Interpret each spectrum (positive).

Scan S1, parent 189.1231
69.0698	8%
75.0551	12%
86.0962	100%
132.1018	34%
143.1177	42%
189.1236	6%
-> Ion C8H17N2O3+, likely [M+H]+ of C8H16N2O3; structure open. Retention 124 s.
Structure candidates for C8H16N2O3 [M+H]+, most likely first: Gly-Ile, CCC(C)C(NC(=O)CN)C(=O)O 16% | Gly-Leu, CC(C)CC(NC(=O)CN)C(=O)O 12% | none of these 72%
Annotated peaks: m/z 69.0698 C5H9+ | m/z 75.0551 C2H7N2O+ | m/z 86.0962 C5H12N+ | m/z 132.1018 C6H14NO2+ (C2H3NO lost) | m/z 143.1177 C7H15N2O+ (CH2O2 lost) | m/z 189.1236 precursor

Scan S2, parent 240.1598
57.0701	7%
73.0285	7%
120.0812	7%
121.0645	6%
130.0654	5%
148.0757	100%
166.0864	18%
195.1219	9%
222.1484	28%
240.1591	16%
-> Putatively Salbutamol (C13H21NO3, [M+H]+): C(O)(CNC(C)(C)C)c1ccc(O)c(CO)c1. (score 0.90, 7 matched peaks). Retention 118 s.
Annotated peaks: m/z 57.0701 C4H9+ | m/z 120.0812 C8H10N+ | m/z 121.0645 C8H9O+ | m/z 130.0654 C9H8N+ | m/z 166.0864 C9H12NO2+ (C4H10O lost) | m/z 222.1484 C13H20NO2+ (H2O lost) | m/z 240.1591 precursor

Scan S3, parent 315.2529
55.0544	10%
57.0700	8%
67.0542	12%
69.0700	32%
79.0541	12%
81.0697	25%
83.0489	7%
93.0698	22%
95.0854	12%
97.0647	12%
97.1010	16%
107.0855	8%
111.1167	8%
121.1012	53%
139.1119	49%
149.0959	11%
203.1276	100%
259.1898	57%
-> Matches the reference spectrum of Dibutyl sebacate. Formula C18H34O4, ion [M+H]+, structure CCCCOC(=O)CCCCCCCCC(=O)OCCCC. Retention 117 s.
Annotated peaks: m/z 55.0544 C4H7+ | m/z 57.0700 C4H9+ | m/z 67.0542 C5H7+ | m/z 69.0700 C5H9+ | m/z 79.0541 C6H7+ | m/z 81.0697 C6H9+ | m/z 83.0489 C5H7O+ | m/z 93.0698 C7H9+ | m/z 95.0854 C7H11+ | m/z 97.0647 C6H9O+ | m/z 97.1010 C7H13+ | m/z 107.0855 C8H11+ | m/z 111.1167 C8H15+ | m/z 121.1012 C9H13+ | m/z 139.1119 C9H15O+ | m/z 149.0959 C10H13O+ | m/z 203.1276 C10H19O4+ | m/z 259.1898 C14H27O4+ (C4H8 lost)

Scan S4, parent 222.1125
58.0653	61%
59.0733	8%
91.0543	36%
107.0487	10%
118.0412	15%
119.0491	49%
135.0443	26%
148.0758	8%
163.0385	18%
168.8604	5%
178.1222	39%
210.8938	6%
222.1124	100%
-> The ion is C12H16NO3+. Retention 126 s.
Annotated peaks: m/z 58.0653 C3H8N+ | m/z 91.0543 C7H7+ | m/z 107.0487 C7H7O+ | m/z 118.0412 C8H6O+• | m/z 119.0491 C8H7O+ | m/z 135.0443 C8H7O2+ (C4H9NO lost) | m/z 148.0758 C9H10NO+ (C3H6O2 lost) | m/z 163.0385 C9H7O3+ (C3H9N lost) | m/z 178.1222 C11H16NO+ (CO2 lost) | m/z 222.1124 precursor

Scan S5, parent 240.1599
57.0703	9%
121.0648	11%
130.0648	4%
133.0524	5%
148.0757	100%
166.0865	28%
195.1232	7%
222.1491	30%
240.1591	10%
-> [M+H]+ of Salbutamol (C13H21NO3); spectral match. CC(C)(C)NCC(O)c1ccc(O)c(CO)c1. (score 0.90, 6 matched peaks). Retention 122 s.
Annotated peaks: m/z 57.0703 C4H9+ | m/z 121.0648 C8H9O+ | m/z 130.0648 C9H8N+ | m/z 166.0865 C9H12NO2+ (C4H10O lost) | m/z 222.1491 C13H20NO2+ (H2O lost) | m/z 240.1591 precursor

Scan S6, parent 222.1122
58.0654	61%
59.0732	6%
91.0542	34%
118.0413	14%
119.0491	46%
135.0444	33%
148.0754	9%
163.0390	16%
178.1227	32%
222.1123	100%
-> The ion is C12H16NO3+. Retention 118 s.
Annotated peaks: m/z 58.0654 C3H8N+ | m/z 91.0542 C7H7+ | m/z 118.0413 C8H6O+• | m/z 119.0491 C8H7O+ | m/z 135.0444 C8H7O2+ (C4H9NO lost) | m/z 148.0754 C9H10NO+ (C3H6O2 lost) | m/z 163.0390 C9H7O3+ (C3H9N lost) | m/z 178.1227 C11H16NO+ (CO2 lost) | m/z 222.1123 precursor

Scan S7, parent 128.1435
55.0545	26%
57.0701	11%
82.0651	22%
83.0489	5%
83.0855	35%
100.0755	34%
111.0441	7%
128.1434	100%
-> The ion is C8H18N+. Retention 117 s.
Annotated peaks: m/z 55.0545 C4H7+ (C4H11N lost) | m/z 57.0701 C4H9+ (C4H9N lost) | m/z 83.0855 C6H11+ (C2H7N lost) | m/z 128.1434 precursor

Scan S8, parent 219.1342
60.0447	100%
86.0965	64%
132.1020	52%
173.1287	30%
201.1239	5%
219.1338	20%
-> [M+H]+ of Serylleucine (C9H18N2O4); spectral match. CC(C)CC(NC(=O)C(N)CO)C(=O)O No standard was run, so an isomer is possible. Retention 119 s.
Annotated peaks: m/z 60.0447 C2H6NO+ | m/z 86.0965 C5H12N+ | m/z 132.1020 C6H14NO2+ (C3H5NO2 lost) | m/z 173.1287 C8H17N2O2+ (CH2O2 lost) | m/z 201.1239 C9H17N2O3+ (H2O lost) | m/z 219.1338 precursor

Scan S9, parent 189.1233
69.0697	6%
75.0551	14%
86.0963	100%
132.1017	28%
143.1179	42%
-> Ion C8H17N2O3+, likely [M+H]+ of C8H16N2O3; structure open. Class: Carboxylic acids and derivatives. Retention 113 s.
Structure candidates for C8H16N2O3 [M+H]+, most likely first: Gly-Ile, CCC(C)C(NC(=O)CN)C(=O)O 16% | Gly-Leu, CC(C)CC(NC(=O)CN)C(=O)O 12% | none of these 72%
Annotated peaks: m/z 69.0697 C5H9+ | m/z 75.0551 C2H7N2O+ | m/z 86.0963 C5H12N+ | m/z 132.1017 C6H14NO2+ (C2H3NO lost) | m/z 143.1179 C7H15N2O+ (CH2O2 lost)

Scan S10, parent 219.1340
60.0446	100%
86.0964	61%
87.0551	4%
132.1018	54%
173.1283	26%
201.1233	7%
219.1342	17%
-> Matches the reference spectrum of Serylleucine. Formula C9H18N2O4, ion [M+H]+, structure OC(=O)C(CC(C)C)NC(=O)C(N)CO. A positional isomer or stereoisomer could give the same spectrum. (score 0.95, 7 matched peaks). Retention 115 s.
Annotated peaks: m/z 60.0446 C2H6NO+ | m/z 86.0964 C5H12N+ | m/z 87.0551 C3H7N2O+ | m/z 132.1018 C6H14NO2+ (C3H5NO2 lost) | m/z 173.1283 C8H17N2O2+ (CH2O2 lost) | m/z 201.1233 C9H17N2O3+ (H2O lost) | m/z 219.1342 precursor

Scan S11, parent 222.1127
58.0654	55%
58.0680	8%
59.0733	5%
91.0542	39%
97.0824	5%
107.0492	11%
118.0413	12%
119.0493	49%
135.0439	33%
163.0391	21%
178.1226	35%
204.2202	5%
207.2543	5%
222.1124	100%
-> The ion is C12H16NO3+. Retention 122 s.
Annotated peaks: m/z 58.0654 C3H8N+ | m/z 91.0542 C7H7+ | m/z 107.0492 C7H7O+ | m/z 118.0413 C8H6O+• | m/z 119.0493 C8H7O+ | m/z 135.0439 C8H7O2+ (C4H9NO lost) | m/z 163.0391 C9H7O3+ (C3H9N lost) | m/z 178.1226 C11H16NO+ (CO2 lost) | m/z 222.1124 precursor

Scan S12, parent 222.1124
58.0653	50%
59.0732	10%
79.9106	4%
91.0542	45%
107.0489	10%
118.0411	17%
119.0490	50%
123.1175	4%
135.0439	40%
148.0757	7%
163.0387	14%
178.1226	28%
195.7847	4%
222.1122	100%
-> The ion is C12H16NO3+. Retention 114 s.
Annotated peaks: m/z 58.0653 C3H8N+ | m/z 91.0542 C7H7+ | m/z 107.0489 C7H7O+ | m/z 118.0411 C8H6O+• | m/z 119.0490 C8H7O+ | m/z 123.1175 C9H15+ (C3HNO3 lost) | m/z 135.0439 C8H7O2+ (C4H9NO lost) | m/z 148.0757 C9H10NO+ (C3H6O2 lost) | m/z 163.0387 C9H7O3+ (C3H9N lost) | m/z 178.1226 C11H16NO+ (CO2 lost) | m/z 222.1122 precursor

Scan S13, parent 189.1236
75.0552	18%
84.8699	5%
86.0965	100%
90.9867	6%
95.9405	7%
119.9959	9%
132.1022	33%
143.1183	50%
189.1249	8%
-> Ion C8H17N2O3+, likely [M+H]+ of C8H16N2O3; structure open. Retention 120 s.
Structure candidates for C8H16N2O3 [M+H]+, most likely first: Gly-Ile, CCC(C)C(NC(=O)CN)C(=O)O 15% | Gly-Leu, CC(C)CC(NC(=O)CN)C(=O)O 12% | none of these 73%
Annotated peaks: m/z 75.0552 C2H7N2O+ | m/z 86.0965 C5H12N+ | m/z 132.1022 C6H14NO2+ (C2H3NO lost) | m/z 143.1183 C7H15N2O+ (CH2O2 lost) | m/z 189.1249 precursor

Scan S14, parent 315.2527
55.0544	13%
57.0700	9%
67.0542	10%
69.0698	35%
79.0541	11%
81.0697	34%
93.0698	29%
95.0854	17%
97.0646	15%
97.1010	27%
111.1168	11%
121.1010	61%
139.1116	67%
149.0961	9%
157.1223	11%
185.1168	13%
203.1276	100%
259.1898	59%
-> C18H34O4, seen as [M+H]+. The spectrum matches Dibutyl sebacate, CCCCOC(=O)CCCCCCCCC(=O)OCCCC (MSI level 2). Retention 114 s.
Annotated peaks: m/z 55.0544 C4H7+ | m/z 57.0700 C4H9+ | m/z 67.0542 C5H7+ | m/z 69.0698 C5H9+ | m/z 79.0541 C6H7+ | m/z 81.0697 C6H9+ | m/z 93.0698 C7H9+ | m/z 95.0854 C7H11+ | m/z 97.0646 C6H9O+ | m/z 97.1010 C7H13+ | m/z 111.1168 C8H15+ | m/z 121.1010 C9H13+ | m/z 139.1116 C9H15O+ | m/z 149.0961 C10H13O+ | m/z 157.1223 C9H17O2+ | m/z 185.1168 C10H17O3+ | m/z 203.1276 C10H19O4+ | m/z 259.1898 C14H27O4+ (C4H8 lost)

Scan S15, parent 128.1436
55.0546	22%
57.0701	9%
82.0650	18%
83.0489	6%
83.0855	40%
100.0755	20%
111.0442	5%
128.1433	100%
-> The ion is C8H18N+. Class: Organonitrogen compounds. Retention 108 s.
Annotated peaks: m/z 55.0546 C4H7+ (C4H11N lost) | m/z 57.0701 C4H9+ (C4H9N lost) | m/z 83.0855 C6H11+ (C2H7N lost) | m/z 128.1433 precursor

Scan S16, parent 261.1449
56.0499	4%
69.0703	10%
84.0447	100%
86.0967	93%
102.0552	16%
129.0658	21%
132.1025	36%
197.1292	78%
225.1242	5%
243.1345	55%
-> Ion C11H21N2O5+, likely [M+H]+ of C11H20N2O5; structure open. Retention 123 s.
Structure candidates for C11H20N2O5 [M+H]+, most likely first: glutamylisoleucine, CCC(C)C(NC(=O)C(N)CCC(=O)O)C(=O)O 43% | Glu-Leu, CC(C)CC(NC(=O)C(N)CCC(=O)O)C(=O)O 3% | gamma-Glu-Ile, CCC(C)C(NC(=O)CCC(N)C(=O)O)C(=O)O 3% | none of these 51%
Annotated peaks: m/z 56.0499 C3H6N+ | m/z 69.0703 C5H9+ | m/z 84.0447 C4H6NO+ | m/z 86.0967 C5H12N+ | m/z 102.0552 C4H8NO2+ | m/z 129.0658 C5H9N2O2+ | m/z 132.1025 C6H14NO2+ | m/z 197.1292 C10H17N2O2+ (CH2O2 + H2O lost) | m/z 225.1242 C11H17N2O3+ (2 H2O lost) | m/z 243.1345 C11H19N2O4+ (H2O lost)

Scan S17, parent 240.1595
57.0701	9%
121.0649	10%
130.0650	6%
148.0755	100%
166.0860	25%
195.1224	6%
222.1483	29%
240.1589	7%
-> [M+H]+ of Salbutamol (C13H21NO3); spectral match. CC(C)(C)NCC(O)c1ccc(O)c(CO)c1. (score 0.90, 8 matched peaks). Retention 126 s.
Annotated peaks: m/z 57.0701 C4H9+ | m/z 121.0649 C8H9O+ | m/z 130.0650 C9H8N+ | m/z 166.0860 C9H12NO2+ (C4H10O lost) | m/z 222.1483 C13H20NO2+ (H2O lost) | m/z 240.1589 precursor

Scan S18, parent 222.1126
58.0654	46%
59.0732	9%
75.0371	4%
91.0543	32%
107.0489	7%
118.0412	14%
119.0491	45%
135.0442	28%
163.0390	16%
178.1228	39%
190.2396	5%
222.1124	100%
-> The ion is C12H16NO3+. Retention 107 s.
Annotated peaks: m/z 58.0654 C3H8N+ | m/z 91.0543 C7H7+ | m/z 107.0489 C7H7O+ | m/z 118.0412 C8H6O+• | m/z 119.0491 C8H7O+ | m/z 135.0442 C8H7O2+ (C4H9NO lost) | m/z 163.0390 C9H7O3+ (C3H9N lost) | m/z 178.1228 C11H16NO+ (CO2 lost) | m/z 222.1124 precursor

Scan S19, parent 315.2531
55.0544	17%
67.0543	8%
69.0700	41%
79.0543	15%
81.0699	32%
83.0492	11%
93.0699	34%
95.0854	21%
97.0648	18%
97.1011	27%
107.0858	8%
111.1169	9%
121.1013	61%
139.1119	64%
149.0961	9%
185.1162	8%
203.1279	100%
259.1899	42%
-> Level 2: Dibutyl sebacate | C18H34O4 | [M+H]+ | CCCCOC(=O)CCCCCCCCC(=O)OCCCC. Retention 107 s.
Annotated peaks: m/z 55.0544 C4H7+ | m/z 67.0543 C5H7+ | m/z 69.0700 C5H9+ | m/z 79.0543 C6H7+ | m/z 81.0699 C6H9+ | m/z 83.0492 C5H7O+ | m/z 93.0699 C7H9+ | m/z 95.0854 C7H11+ | m/z 97.0648 C6H9O+ | m/z 97.1011 C7H13+ | m/z 107.0858 C8H11+ | m/z 111.1169 C8H15+ | m/z 121.1013 C9H13+ | m/z 139.1119 C9H15O+ | m/z 149.0961 C10H13O+ | m/z 203.1279 C10H19O4+ | m/z 259.1899 C14H27O4+ (C4H8 lost)

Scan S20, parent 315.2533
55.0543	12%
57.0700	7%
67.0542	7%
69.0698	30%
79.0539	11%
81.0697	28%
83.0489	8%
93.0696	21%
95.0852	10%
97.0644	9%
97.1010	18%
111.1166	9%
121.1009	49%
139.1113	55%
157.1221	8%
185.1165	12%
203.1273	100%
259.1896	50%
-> Neutral formula C18H34O4 ([M+H]+); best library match Dibutyl sebacate, SMILES CCCCOC(=O)CCCCCCCCC(=O)OCCCC. Retention 120 s.
Annotated peaks: m/z 55.0543 C4H7+ | m/z 57.0700 C4H9+ | m/z 67.0542 C5H7+ | m/z 69.0698 C5H9+ | m/z 79.0539 C6H7+ | m/z 81.0697 C6H9+ | m/z 83.0489 C5H7O+ | m/z 93.0696 C7H9+ | m/z 95.0852 C7H11+ | m/z 97.0644 C6H9O+ | m/z 97.1010 C7H13+ | m/z 111.1166 C8H15+ | m/z 121.1009 C9H13+ | m/z 139.1113 C9H15O+ | m/z 157.1221 C9H17O2+ | m/z 185.1165 C10H17O3+ | m/z 203.1273 C10H19O4+ | m/z 259.1896 C14H27O4+ (C4H8 lost)

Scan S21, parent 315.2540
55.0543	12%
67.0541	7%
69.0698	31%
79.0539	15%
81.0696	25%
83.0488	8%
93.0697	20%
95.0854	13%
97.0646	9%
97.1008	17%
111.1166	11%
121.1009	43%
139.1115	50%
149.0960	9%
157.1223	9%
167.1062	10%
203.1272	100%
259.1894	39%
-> Putatively Dibutyl sebacate (C18H34O4, [M+H]+): CCCCOC(=O)CCCCCCCCC(=O)OCCCC. Retention 124 s.
Annotated peaks: m/z 55.0543 C4H7+ | m/z 67.0541 C5H7+ | m/z 69.0698 C5H9+ | m/z 79.0539 C6H7+ | m/z 81.0696 C6H9+ | m/z 83.0488 C5H7O+ | m/z 93.0697 C7H9+ | m/z 95.0854 C7H11+ | m/z 97.0646 C6H9O+ | m/z 97.1008 C7H13+ | m/z 111.1166 C8H15+ | m/z 121.1009 C9H13+ | m/z 139.1115 C9H15O+ | m/z 149.0960 C10H13O+ | m/z 157.1223 C9H17O2+ | m/z 167.1062 C10H15O2+ | m/z 203.1272 C10H19O4+

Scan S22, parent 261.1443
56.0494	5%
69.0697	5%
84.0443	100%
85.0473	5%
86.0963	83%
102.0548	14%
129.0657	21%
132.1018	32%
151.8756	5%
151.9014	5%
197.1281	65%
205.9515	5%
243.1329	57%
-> Ion C11H21N2O5+, likely [M+H]+ of C11H20N2O5; structure open. Retention 112 s.
Structure candidates for C11H20N2O5 [M+H]+, most likely first: glutamylisoleucine, CCC(C)C(NC(=O)C(N)CCC(=O)O)C(=O)O 43% | Glu-Leu, CC(C)CC(NC(=O)C(N)CCC(=O)O)C(=O)O 3% | gamma-Glu-Ile, CCC(C)C(NC(=O)CCC(N)C(=O)O)C(=O)O 3% | none of these 51%
Annotated peaks: m/z 56.0494 C3H6N+ | m/z 69.0697 C5H9+ | m/z 84.0443 C4H6NO+ | m/z 86.0963 C5H12N+ | m/z 102.0548 C4H8NO2+ | m/z 129.0657 C5H9N2O2+ | m/z 132.1018 C6H14NO2+ | m/z 197.1281 C10H17N2O2+ (CH2O2 + H2O lost)

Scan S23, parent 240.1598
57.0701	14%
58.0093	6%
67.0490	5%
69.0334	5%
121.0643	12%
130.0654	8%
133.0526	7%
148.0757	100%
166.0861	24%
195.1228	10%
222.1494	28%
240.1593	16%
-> Salbutamol, C13H21NO3, [M+H]+, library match (level 2). SMILES CC(C)(C)NCC(O)c1ccc(O)c(CO)c1. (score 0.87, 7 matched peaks). Retention 111 s.
Annotated peaks: m/z 57.0701 C4H9+ | m/z 121.0643 C8H9O+ | m/z 130.0654 C9H8N+ | m/z 166.0861 C9H12NO2+ (C4H10O lost) | m/z 222.1494 C13H20NO2+ (H2O lost) | m/z 240.1593 precursor

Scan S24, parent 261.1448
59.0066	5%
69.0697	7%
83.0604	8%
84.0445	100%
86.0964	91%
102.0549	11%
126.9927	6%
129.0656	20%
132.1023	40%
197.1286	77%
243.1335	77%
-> Ion C11H21N2O5+, likely [M+H]+ of C11H20N2O5; structure open. Retention 120 s.
Structure candidates for C11H20N2O5 [M+H]+, most likely first: glutamylisoleucine, CCC(C)C(NC(=O)C(N)CCC(=O)O)C(=O)O 43% | Glu-Leu, CC(C)CC(NC(=O)C(N)CCC(=O)O)C(=O)O 3% | gamma-Glu-Ile, CCC(C)C(NC(=O)CCC(N)C(=O)O)C(=O)O 3% | none of these 51%
Annotated peaks: m/z 69.0697 C5H9+ | m/z 83.0604 C4H7N2+ | m/z 84.0445 C4H6NO+ | m/z 86.0964 C5H12N+ | m/z 102.0549 C4H8NO2+ | m/z 129.0656 C5H9N2O2+ | m/z 132.1023 C6H14NO2+ | m/z 197.1286 C10H17N2O2+ (CH2O2 + H2O lost) | m/z 243.1335 C11H19N2O4+ (H2O lost)

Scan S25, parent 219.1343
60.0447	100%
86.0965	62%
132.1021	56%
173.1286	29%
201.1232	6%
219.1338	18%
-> [M+H]+, C9H18N2O4, CC(C)CC(NC(=O)C(N)CO)C(=O)O, Serylleucine [level 2] Stereochemistry is not determined. Retention 123 s.
Annotated peaks: m/z 60.0447 C2H6NO+ | m/z 86.0965 C5H12N+ | m/z 132.1021 C6H14NO2+ (C3H5NO2 lost) | m/z 173.1286 C8H17N2O2+ (CH2O2 lost) | m/z 201.1232 C9H17N2O3+ (H2O lost) | m/z 219.1338 precursor

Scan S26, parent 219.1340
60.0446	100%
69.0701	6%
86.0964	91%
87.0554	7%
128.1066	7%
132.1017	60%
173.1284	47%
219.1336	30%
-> [M+H]+, C9H18N2O4, C(O)C(N)C(=O)NC(CC(C)C)C(=O)O, Serylleucine [level 2] A positional isomer or stereoisomer could give the same spectrum. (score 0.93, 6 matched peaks). Retention 104 s.
Annotated peaks: m/z 60.0446 C2H6NO+ | m/z 86.0964 C5H12N+ | m/z 87.0554 C3H7N2O+ | m/z 128.1066 C7H14NO+ (C2H5NO3 lost) | m/z 132.1017 C6H14NO2+ (C3H5NO2 lost) | m/z 173.1284 C8H17N2O2+ (CH2O2 lost) | m/z 219.1336 precursor

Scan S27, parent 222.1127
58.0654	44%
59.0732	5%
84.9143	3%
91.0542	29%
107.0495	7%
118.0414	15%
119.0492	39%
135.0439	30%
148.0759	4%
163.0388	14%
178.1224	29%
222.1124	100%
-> The ion is C12H16NO3+. Retention 111 s.
Annotated peaks: m/z 58.0654 C3H8N+ | m/z 91.0542 C7H7+ | m/z 107.0495 C7H7O+ | m/z 118.0414 C8H6O+• | m/z 119.0492 C8H7O+ | m/z 135.0439 C8H7O2+ (C4H9NO lost) | m/z 148.0759 C9H10NO+ (C3H6O2 lost) | m/z 163.0388 C9H7O3+ (C3H9N lost) | m/z 178.1224 C11H16NO+ (CO2 lost) | m/z 222.1124 precursor

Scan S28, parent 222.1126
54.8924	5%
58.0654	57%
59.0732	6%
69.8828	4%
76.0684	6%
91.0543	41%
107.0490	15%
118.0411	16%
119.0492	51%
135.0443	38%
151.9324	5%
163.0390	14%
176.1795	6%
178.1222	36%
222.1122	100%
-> The ion is C12H16NO3+. Retention 104 s.
Annotated peaks: m/z 58.0654 C3H8N+ | m/z 91.0543 C7H7+ | m/z 107.0490 C7H7O+ | m/z 118.0411 C8H6O+• | m/z 119.0492 C8H7O+ | m/z 135.0443 C8H7O2+ (C4H9NO lost) | m/z 163.0390 C9H7O3+ (C3H9N lost) | m/z 178.1222 C11H16NO+ (CO2 lost) | m/z 222.1122 precursor

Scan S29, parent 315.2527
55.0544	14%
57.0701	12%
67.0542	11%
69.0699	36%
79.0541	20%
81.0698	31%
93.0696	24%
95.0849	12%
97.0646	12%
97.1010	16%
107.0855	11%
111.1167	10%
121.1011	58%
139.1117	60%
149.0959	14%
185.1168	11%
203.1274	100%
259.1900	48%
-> Putatively Dibutyl sebacate (C18H34O4, [M+H]+): CCCCOC(=O)CCCCCCCCC(=O)OCCCC. Retention 103 s.
Annotated peaks: m/z 55.0544 C4H7+ | m/z 57.0701 C4H9+ | m/z 67.0542 C5H7+ | m/z 69.0699 C5H9+ | m/z 79.0541 C6H7+ | m/z 81.0698 C6H9+ | m/z 93.0696 C7H9+ | m/z 95.0849 C7H11+ | m/z 97.0646 C6H9O+ | m/z 97.1010 C7H13+ | m/z 107.0855 C8H11+ | m/z 111.1167 C8H15+ | m/z 121.1011 C9H13+ | m/z 139.1117 C9H15O+ | m/z 149.0959 C10H13O+ | m/z 185.1168 C10H17O3+ | m/z 203.1274 C10H19O4+ | m/z 259.1900 C14H27O4+ (C4H8 lost)

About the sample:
Source: Homo sapiens
Instrument: Q Exactive
Clinical group: cystic fibrosis
Treatment: after Trikafta
Project: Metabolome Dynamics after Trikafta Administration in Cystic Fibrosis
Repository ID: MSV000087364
